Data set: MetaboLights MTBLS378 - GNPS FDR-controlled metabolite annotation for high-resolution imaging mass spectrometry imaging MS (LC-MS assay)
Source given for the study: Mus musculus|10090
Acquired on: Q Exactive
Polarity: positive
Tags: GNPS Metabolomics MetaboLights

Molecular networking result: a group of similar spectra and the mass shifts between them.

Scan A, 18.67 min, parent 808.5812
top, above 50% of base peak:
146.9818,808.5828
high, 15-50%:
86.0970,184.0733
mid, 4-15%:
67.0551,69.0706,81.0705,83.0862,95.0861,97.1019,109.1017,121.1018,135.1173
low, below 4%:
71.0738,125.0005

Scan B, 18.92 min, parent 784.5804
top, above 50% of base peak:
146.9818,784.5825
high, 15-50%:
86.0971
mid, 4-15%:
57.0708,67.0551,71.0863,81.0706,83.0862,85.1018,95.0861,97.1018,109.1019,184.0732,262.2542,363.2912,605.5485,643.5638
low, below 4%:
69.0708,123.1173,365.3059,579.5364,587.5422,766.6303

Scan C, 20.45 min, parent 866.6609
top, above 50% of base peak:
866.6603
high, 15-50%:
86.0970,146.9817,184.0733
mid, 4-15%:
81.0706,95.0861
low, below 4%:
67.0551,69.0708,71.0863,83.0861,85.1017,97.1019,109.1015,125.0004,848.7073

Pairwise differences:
C - A: 58.0797 (+C4H10)
C - B: 82.0804 (+C6H10)

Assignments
C: [M+Na]+ of PC 40:1, C48H94NO8P. Another ion of the same compound would help confirm this.
A: Ion formula probably C44H84NNaO8P+.
B: Composition C42H84NNaO8P+; not identified further. Likely class: Glycerophospholipids.
